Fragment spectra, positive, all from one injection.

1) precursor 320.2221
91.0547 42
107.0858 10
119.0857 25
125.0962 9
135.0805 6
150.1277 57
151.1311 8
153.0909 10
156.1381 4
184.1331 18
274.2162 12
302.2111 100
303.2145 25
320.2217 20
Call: Likely formula C19H29NO3 ([M+H]+, ion C19H30NO3+). Class: Fatty Acyls. Confidence 0.99. It comes off at 4.4 min.

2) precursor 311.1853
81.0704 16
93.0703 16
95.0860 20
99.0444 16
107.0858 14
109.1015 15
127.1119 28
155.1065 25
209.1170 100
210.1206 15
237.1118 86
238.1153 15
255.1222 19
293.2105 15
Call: Tentative composition C17H27O5+. Confidence 0.89. It comes off at 4.6 min.

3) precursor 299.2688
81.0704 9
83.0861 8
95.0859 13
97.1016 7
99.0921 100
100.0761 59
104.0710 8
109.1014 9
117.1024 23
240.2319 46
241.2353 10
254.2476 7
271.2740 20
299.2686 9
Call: Likely formula C17H34N2O2 ([M+H]+, ion C17H35N2O2+). Confidence 0.91. It comes off at 5.0 min.
Ranked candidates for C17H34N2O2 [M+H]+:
- CCCCCCCCCCCC(=O)NCCCN(C)C=O (in silico) (8%)
- CCCCCCCCCCCC(=O)NCCCCNC=O (in silico) (3%)
- not listed (89%)

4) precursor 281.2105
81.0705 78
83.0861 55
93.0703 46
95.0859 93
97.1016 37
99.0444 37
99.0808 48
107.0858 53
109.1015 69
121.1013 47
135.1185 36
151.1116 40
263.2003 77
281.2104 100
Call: Likely formula C17H28O3 ([M+H]+, ion C17H29O3+). Confidence 0.97. It comes off at 5.0 min.

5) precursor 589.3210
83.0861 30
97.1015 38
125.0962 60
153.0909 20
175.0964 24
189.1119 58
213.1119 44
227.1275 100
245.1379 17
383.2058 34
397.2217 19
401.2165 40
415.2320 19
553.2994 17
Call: Ion formula C29H49O12+; adduct and structure open. Class: Glycerolipids. Confidence 1.00. It comes off at 4.8 min.

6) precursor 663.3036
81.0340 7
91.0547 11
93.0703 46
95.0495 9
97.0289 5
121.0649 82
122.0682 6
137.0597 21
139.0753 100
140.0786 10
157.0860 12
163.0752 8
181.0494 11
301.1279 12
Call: Ion formula C34H47O13+; adduct and structure open. Confidence 0.93. It comes off at 3.2 min.

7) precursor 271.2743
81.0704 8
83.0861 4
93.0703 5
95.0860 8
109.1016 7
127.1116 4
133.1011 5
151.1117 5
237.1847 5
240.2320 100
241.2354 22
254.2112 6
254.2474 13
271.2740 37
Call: Likely formula C16H34N2O ([M+H]+, ion C16H35N2O+). Confidence 0.98. It comes off at 4.4 min.
Ranked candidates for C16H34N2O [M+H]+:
- N-[3-(methylamino)propyl]dodecanamide, CCCCCCCCCCCC(=O)NCCCNC (25%)
- not listed (75%)

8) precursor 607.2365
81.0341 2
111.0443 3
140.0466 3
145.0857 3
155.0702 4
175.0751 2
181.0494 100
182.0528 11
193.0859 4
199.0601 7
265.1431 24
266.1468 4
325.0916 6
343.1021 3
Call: Ion formula C30H39O13+; adduct and structure open. Confidence 0.98. It comes off at 3.0 min.

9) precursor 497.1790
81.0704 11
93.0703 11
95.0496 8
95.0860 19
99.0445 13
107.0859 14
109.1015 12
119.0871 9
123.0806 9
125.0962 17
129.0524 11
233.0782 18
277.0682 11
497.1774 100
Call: Formula C25H30O9 ([M+Na]+), rings plus double bonds: 11. No structure assigned. It comes off at 4.8 min.

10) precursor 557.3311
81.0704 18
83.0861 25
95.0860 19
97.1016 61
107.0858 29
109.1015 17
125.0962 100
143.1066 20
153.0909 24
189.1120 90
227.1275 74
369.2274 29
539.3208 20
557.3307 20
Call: Precursor ion composition C29H49O10+; no structure assigned. It comes off at 4.8 min.

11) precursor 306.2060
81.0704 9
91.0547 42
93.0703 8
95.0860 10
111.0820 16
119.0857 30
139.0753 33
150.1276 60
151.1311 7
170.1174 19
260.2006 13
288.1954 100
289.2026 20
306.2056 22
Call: Ion formula C18H28NO3+; adduct and structure open. Confidence 1.00. It comes off at 4.2 min.

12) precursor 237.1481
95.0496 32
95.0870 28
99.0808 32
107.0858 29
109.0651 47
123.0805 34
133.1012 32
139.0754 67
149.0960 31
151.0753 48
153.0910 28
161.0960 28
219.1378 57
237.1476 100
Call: Ion formula C14H21O3+; adduct and structure open. Confidence 1.00. It comes off at 3.1 min.

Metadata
Source given for the study: Bike
MS platform: Q Exactive
Preparation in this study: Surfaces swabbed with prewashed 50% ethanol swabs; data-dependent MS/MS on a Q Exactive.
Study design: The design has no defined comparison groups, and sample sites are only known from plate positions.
Sample metadata: extract: 50% ethanol swab; material: swab of bike, helmet or lock surface; setting: bike and helmet surfaces
Project: Wide MS Course Human Habitat Group 1
Accession: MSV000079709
